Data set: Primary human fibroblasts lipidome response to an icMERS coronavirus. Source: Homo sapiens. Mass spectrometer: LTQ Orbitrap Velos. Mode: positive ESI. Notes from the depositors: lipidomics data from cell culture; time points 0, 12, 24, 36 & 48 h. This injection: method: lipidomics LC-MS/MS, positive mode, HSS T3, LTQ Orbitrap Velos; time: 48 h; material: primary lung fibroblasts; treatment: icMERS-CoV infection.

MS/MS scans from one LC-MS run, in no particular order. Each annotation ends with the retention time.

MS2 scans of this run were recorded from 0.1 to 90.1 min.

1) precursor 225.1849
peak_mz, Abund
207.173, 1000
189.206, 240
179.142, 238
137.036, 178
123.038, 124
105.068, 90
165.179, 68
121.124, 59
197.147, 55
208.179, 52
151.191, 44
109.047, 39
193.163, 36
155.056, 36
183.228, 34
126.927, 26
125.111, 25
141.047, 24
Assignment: Composition C14H25O2+; not identified further. Estimated probability 0.94. Observed at 14.2 min.
Peak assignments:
  179.142 C12H19O+ loss of C2H6O
  207.173 C14H23O+ loss of H2O

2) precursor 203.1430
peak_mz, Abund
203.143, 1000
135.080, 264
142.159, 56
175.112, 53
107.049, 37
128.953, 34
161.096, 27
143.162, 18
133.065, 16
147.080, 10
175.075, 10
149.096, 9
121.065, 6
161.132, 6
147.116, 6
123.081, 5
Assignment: Composition C14H19O+; not identified further. Estimated probability 0.99. Observed at 10.3 min.
Peak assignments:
  107.049 C7H7O+ loss of C7H12
  133.065 C9H9O+ loss of C5H10
  135.080 C9H11O+ loss of C5H8
  161.096 C11H13O+ loss of C3H6
  175.112 C12H15O+ loss of C2H4
  203.143 precursor

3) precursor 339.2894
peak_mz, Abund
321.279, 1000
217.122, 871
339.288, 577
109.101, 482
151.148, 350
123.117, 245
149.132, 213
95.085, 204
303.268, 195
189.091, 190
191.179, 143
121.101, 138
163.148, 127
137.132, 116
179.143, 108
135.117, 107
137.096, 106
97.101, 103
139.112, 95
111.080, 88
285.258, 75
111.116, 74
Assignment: Composition C21H39O3+; not identified further. Estimated probability 0.99. Observed at 15.6 min.
Peak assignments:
  95.085 C7H11+
  97.101 C7H13+
  109.101 C8H13+
  111.080 C7H11O+
  111.116 C8H15+
  121.101 C9H13+
  123.117 C9H15+
  135.117 C10H15+
  137.096 C9H13O+
  137.132 C10H17+
  139.112 C9H15O+
  149.132 C11H17+ loss of C10H22O3
  151.148 C11H19+ loss of C10H20O3
  163.148 C12H19+ loss of C9H20O3
  179.143 C12H19O+ loss of C9H20O2
  191.179 C14H23+ loss of C7H16O3
  285.258 C21H33+ loss of 3 H2O
  303.268 C21H35O+ loss of 2 H2O
  321.279 C21H37O2+ loss of H2O
  339.288 precursor

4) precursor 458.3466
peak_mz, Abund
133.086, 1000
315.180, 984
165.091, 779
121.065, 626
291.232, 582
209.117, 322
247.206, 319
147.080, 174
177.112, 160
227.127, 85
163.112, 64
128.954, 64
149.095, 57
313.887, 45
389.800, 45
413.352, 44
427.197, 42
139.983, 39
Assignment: C25H48NO6+; most likely C25H44O6 as [M+NH4]+. No structure assigned. Likely class: Benzene and substituted derivatives. Estimated probability 1.00. Observed at 17.6 min.
Candidates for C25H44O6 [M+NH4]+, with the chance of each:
  0.43 CCCCCCC(C)(C)c1ccc(OCCOCCOCCOCCOCCO)cc1
  0.11 CCCCCCCCCc1ccc(OCCOCCOCCOCCOCCO)cc1
  0.04 CCCCCC(C)(CC)c1ccc(OCCOCCOCCOCCOCCO)cc1
  0.04 CCC(C)CCC(CC)c1ccc(OCCOCCOCCOCCOCCO)cc1
  0.38 other
Peak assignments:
  121.065 C8H9O+
  147.080 C10H11O+
  149.095 C10H13O+
  163.112 C11H15O+
  165.091 C10H13O2+
  209.117 C12H17O3+
  227.127 C12H19O4+
  247.206 C17H27O+
  315.180 C16H27O6+ loss of C9H21N

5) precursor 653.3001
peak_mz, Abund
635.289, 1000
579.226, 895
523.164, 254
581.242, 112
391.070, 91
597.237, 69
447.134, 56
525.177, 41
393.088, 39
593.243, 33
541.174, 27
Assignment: C29H49O16+ fits the precursor and fragments; [M+H]+ of C29H48O16. Structure not assigned. Observed at 18.5 min.
Peak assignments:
  391.070 C11H19O15+
  447.134 C15H27O15+
  523.164 C21H31O15+ loss of C8H18O
  579.226 C25H39O15+ loss of C4H10O
  581.242 C25H41O15+ loss of C4H8O
  597.237 C25H41O16+ loss of C4H8
  635.289 C29H47O15+ loss of H2O

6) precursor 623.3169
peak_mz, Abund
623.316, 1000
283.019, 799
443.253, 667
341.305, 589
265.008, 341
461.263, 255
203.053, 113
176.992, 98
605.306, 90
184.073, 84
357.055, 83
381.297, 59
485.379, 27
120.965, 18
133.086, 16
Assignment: Lipid LPI 18:0 (C27H53O12P, [M+Na]+); chains and positions are not fixed. Estimated probability 0.93. Observed at 19.9 min.
Peak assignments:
  176.992 C3H7NaO5P+
  184.073 C9H12O4+•
  203.053 C6H12NaO6+
  265.008 C6H11NaO8P+
  283.019 C6H13NaO9P+
  341.305 C21H41O3+
  357.055 C9H19NaO11P+
  381.297 C21H42NaO4+
  443.253 C21H41NaO6P+ loss of C6H12O6
  461.263 C21H43NaO7P+ loss of C6H10O5
  605.306 C27H51NaO11P+ loss of H2O
  623.316 precursor

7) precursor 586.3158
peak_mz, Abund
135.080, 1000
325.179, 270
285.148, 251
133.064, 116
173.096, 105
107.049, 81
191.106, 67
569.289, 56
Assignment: C36H44NO6+; most likely C36H40O6 as [M+NH4]+. No structure assigned. Likely class: Benzene and substituted derivatives. Estimated probability 0.95. Observed at 13.2 min.
Candidates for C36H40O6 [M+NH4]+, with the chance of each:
  0.39 CC(C)(c1ccc(O)cc1)c1ccc(OCC(O)COc2ccc(C(C)(C)c3ccc(OCC4CO4)cc3)cc2)cc1
  0.32 CC1(C)c2ccc(cc2)OCC(O)COc2ccc(cc2)C(C)(C)c2ccc(cc2)OCC(O)COc2ccc1cc2
  0.29 other
Peak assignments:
  107.049 C7H7O+
  133.064 C9H9O+
  135.080 C9H11O+
  173.096 C12H13O+
  191.106 C12H15O2+
  285.148 C18H21O3+
  325.179 C21H25O3+
  569.289 C36H41O6+ loss of NH3

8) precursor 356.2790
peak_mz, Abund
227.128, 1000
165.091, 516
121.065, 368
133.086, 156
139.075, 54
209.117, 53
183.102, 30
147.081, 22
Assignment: Composition C20H38NO4+; not identified further. Likely class: Benzene and substituted derivatives. Estimated probability 1.00. Observed at 15.2 min.
Peak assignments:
  121.065 C8H9O+
  139.075 C8H11O2+
  165.091 C10H13O2+ loss of C10H25NO2
  227.128 C12H19O4+ loss of C8H19N

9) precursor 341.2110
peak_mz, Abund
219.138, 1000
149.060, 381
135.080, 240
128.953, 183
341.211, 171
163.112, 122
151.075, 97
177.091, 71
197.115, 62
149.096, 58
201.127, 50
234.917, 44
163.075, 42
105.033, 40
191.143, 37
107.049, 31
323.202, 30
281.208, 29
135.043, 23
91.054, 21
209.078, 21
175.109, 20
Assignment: Composition C22H29O3+; not identified further. Estimated probability 1.00. Observed at 18.5 min.
Peak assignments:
  105.033 C7H5O+
  135.080 C9H11O+
  149.060 C9H9O2+ loss of C13H20O
  149.096 C10H13O+ loss of C12H16O2
  151.075 C9H11O2+ loss of C13H18O
  163.075 C10H11O2+ loss of C12H18O
  163.112 C11H15O+ loss of C11H14O2
  177.091 C11H13O2+ loss of C11H16O
  201.127 C14H17O+ loss of C8H12O2
  219.138 C14H19O2+ loss of C8H10O
  341.211 precursor

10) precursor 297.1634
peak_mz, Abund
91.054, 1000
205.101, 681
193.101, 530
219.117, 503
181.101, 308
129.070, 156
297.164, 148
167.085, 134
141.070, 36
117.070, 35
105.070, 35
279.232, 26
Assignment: Composition C23H21+; not identified further. Estimated probability 0.94. Observed at 15.2 min.
Peak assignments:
  91.054 C7H7+
  129.070 C10H9+ loss of C13H12
  167.085 C13H11+ loss of C10H10
  181.101 C14H13+ loss of C9H8
  193.101 C15H13+ loss of C8H8
  205.101 C16H13+ loss of C7H8
  219.117 C17H15+ loss of C6H6
  297.164 precursor

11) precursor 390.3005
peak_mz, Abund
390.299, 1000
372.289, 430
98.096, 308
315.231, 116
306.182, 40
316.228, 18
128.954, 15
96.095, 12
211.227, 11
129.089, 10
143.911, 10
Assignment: C24H40NO3+; most likely C24H39NO3 as [M+H]+. No structure assigned. Estimated probability 0.93. Observed at 18.4 min.
Peak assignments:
  98.096 C6H12N+
  315.231 C21H31O2+ loss of C3H9NO
  316.228 C20H30NO2+ loss of C4H10O
  372.289 C24H38NO2+ loss of H2O
  390.299 precursor

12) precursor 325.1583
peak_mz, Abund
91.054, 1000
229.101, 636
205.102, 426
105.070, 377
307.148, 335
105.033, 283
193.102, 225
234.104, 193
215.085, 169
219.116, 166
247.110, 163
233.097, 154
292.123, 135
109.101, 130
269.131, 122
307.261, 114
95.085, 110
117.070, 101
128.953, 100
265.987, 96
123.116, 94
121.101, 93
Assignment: Ion formula probably C24H21O+. Estimated probability 0.78. Observed at 15.5 min.
Peak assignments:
  91.054 C7H7+
  95.085 C7H11+
  105.033 C7H5O+
  105.070 C8H9+
  109.101 C8H13+
  117.070 C9H9+
  121.101 C9H13+
  193.102 C15H13+ loss of C9H8O
  205.102 C16H13+ loss of C8H8O
  215.085 C17H11+ loss of C7H10O
  219.116 C17H15+ loss of C7H6O
  229.101 C18H13+ loss of C6H8O
  233.097 C17H13O+ loss of C7H8
  234.104 C17H14O+•
  247.110 C18H15O+ loss of C6H6
  292.123 C23H16+•
  307.148 C24H19+ loss of H2O

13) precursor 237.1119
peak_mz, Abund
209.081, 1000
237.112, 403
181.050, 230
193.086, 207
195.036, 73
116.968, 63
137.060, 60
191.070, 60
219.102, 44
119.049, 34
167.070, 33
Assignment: C13H17O4+; most likely C13H16O4 as [M+H]+. No structure assigned. Estimated probability 0.76. Observed at 8.2 min.
Peak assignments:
  137.060 C8H9O2+ loss of C5H8O2
  181.050 C9H9O4+ loss of C4H8
  191.070 C11H11O3+ loss of C2H6O
  193.086 C11H13O3+ loss of C2H4O
  209.081 C11H13O4+ loss of C2H4
  219.102 C13H15O3+ loss of H2O
  237.112 precursor

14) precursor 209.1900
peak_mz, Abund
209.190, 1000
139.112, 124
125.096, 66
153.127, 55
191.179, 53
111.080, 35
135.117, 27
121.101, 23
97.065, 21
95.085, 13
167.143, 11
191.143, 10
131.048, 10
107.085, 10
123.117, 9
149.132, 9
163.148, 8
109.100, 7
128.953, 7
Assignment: Composition C14H25O+; not identified further. Estimated probability 1.00. Observed at 13.8 min.
Peak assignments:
  95.085 C7H11+ loss of C7H14O
  97.065 C6H9O+ loss of C8H16
  107.085 C8H11+ loss of C6H14O
  109.100 C8H13+ loss of C6H12O
  111.080 C7H11O+ loss of C7H14
  121.101 C9H13+ loss of C5H12O
  123.117 C9H15+ loss of C5H10O
  125.096 C8H13O+ loss of C6H12
  135.117 C10H15+ loss of C4H10O
  139.112 C9H15O+ loss of C5H10
  149.132 C11H17+ loss of C3H8O
  153.127 C10H17O+ loss of C4H8
  163.148 C12H19+ loss of C2H6O
  167.143 C11H19O+ loss of C3H6
  191.179 C14H23+ loss of H2O
  209.190 precursor

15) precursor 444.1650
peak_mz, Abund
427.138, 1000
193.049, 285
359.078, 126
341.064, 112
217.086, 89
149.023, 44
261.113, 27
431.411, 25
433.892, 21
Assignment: C23H26NO8+; most likely C23H22O8 as [M+NH4]+. No structure assigned. Estimated probability 0.98. Observed at 10.1 min.
Candidates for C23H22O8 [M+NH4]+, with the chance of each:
  0.10 O=C1OCCCCCOC(=O)c2ccc(cc2)C(=O)OCCOC(=O)c2ccc1cc2 (in silico)
  0.07 CC1(C)COC(=O)c2ccc(cc2)C(=O)OCCOC(=O)c2ccc(cc2)C(=O)OC1 (in silico)
  0.83 other
Peak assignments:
  149.023 C8H5O3+
  193.049 C10H9O4+
  217.086 C13H13O3+
  341.064 C18H13O7+ loss of C5H13NO
  427.138 C23H23O8+ loss of NH3

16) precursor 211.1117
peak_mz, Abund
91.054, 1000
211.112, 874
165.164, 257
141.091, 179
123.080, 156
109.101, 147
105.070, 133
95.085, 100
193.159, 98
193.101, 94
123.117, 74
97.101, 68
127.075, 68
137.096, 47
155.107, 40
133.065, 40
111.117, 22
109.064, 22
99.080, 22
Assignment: C15H15O+; most likely C15H14O as [M+H]+. No structure assigned. Likely class: Linear 1,3-diarylpropanoids. Estimated probability 0.97. Observed at 10.6 min.
Peak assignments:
  91.054 C7H7+ loss of C8H8O
  95.085 C7H11+ loss of C8H4O
  105.070 C8H9+ loss of C7H6O
  123.080 C8H11O+ loss of C7H4
  193.101 C15H13+ loss of H2O
  211.112 precursor

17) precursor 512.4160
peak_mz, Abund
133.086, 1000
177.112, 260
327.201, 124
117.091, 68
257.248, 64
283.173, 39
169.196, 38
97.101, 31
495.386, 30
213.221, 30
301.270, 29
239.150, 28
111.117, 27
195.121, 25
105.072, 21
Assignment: C26H58NO8+; most likely C26H54O8 as [M+NH4]+. No structure assigned. Likely class: Organooxygen compounds. Estimated probability 0.93. Observed at 18.1 min.
Candidates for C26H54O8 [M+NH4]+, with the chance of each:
  0.21 Dodecylheptaglycol, CCCCCCCCCCCCOCCOCCOCCOCCOCCOCCOCCO
  0.04 CCCCCCCCCCC(C)OCCOCCOCCOCCOCCOCCOCCO (in silico)
  0.04 CCCCCCCC(CCCC)OCCOCCOCCOCCOCCOCCOCCO
  0.71 other
Peak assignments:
  117.091 C6H13O2+
  133.086 C6H13O3+
  177.112 C8H17O4+
  257.248 C16H33O2+
  327.201 C14H31O8+ loss of C12H27N

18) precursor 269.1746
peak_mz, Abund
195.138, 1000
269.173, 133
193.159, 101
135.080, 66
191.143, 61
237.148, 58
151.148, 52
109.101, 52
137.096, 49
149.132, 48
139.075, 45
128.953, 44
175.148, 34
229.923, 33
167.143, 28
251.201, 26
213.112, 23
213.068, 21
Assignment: C15H25O4+; most likely C15H24O4 as [M+H]+. No structure assigned. Estimated probability 0.89. Observed at 8.9 min.
Peak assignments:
  109.101 C8H13+ loss of C7H12O4
  135.080 C9H11O+ loss of C6H14O3
  137.096 C9H13O+ loss of C6H12O3
  139.075 C8H11O2+ loss of C7H14O2
  149.132 C11H17+ loss of C4H8O4
  151.148 C11H19+ loss of C4H6O4
  191.143 C13H19O+ loss of C2H6O3
  193.159 C13H21O+ loss of C2H4O3
  195.138 C12H19O2+ loss of C3H6O2
  237.148 C14H21O3+ loss of CH4O
  269.173 precursor

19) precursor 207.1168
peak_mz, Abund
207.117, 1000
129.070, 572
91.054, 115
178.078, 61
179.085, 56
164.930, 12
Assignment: Composition C16H15+; not identified further. Estimated probability 1.00. Observed at 17.3 min.
Peak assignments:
  91.054 C7H7+ loss of C9H8
  129.070 C10H9+ loss of C6H6
  178.078 C14H10+•
  179.085 C14H11+ loss of C2H4
  207.117 precursor

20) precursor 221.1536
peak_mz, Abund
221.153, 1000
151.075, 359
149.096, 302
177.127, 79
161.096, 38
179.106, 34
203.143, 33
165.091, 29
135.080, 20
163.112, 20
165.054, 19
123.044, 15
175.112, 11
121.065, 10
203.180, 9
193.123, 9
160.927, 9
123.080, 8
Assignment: Composition C14H21O2+; not identified further. Estimated probability 1.00. Observed at 13.0 min.
Peak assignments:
  123.044 C7H7O2+ loss of C7H14
  135.080 C9H11O+ loss of C5H10O
  149.096 C10H13O+ loss of C4H8O
  151.075 C9H11O2+ loss of C5H10
  161.096 C11H13O+ loss of C3H8O
  163.112 C11H15O+ loss of C3H6O
  165.091 C10H13O2+ loss of C4H8
  177.127 C12H17O+ loss of C2H4O
  179.106 C11H15O2+ loss of C3H6
  203.143 C14H19O+ loss of H2O
  221.153 precursor

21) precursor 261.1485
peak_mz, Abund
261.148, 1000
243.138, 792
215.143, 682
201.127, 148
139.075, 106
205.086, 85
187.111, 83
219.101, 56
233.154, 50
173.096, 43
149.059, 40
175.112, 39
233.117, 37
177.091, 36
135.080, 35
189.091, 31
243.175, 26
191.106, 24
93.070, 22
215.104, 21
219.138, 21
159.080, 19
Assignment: C16H21O3+; most likely C16H20O3 as [M+H]+. No structure assigned. Estimated probability 0.86. Observed at 10.0 min.
Peak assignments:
  135.080 C9H11O+ loss of C7H10O2
  139.075 C8H11O2+ loss of C8H10O
  149.059 C9H9O2+ loss of C7H12O
  173.096 C12H13O+ loss of C4H8O2
  175.112 C12H15O+ loss of C4H6O2
  177.091 C11H13O2+ loss of C5H8O
  187.111 C13H15O+ loss of C3H6O2
  201.127 C14H17O+ loss of C2H4O2
  205.086 C12H13O3+ loss of C4H8
  215.143 C15H19O+ loss of CH2O2
  219.101 C13H15O3+ loss of C3H6
  233.117 C14H17O3+ loss of C2H4
  233.154 C15H21O2+ loss of CO
  243.138 C16H19O2+ loss of H2O
  261.148 precursor

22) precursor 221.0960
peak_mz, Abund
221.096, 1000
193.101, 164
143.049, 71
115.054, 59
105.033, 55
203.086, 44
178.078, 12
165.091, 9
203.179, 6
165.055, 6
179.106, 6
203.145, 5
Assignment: Composition C16H13O+; not identified further. Estimated probability 1.00. Observed at 9.8 min.
Peak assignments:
  105.033 C7H5O+ loss of C9H8
  115.054 C9H7+ loss of C7H6O
  143.049 C10H7O+ loss of C6H6
  193.101 C15H13+ loss of CO
  203.086 C16H11+ loss of H2O
  221.096 precursor
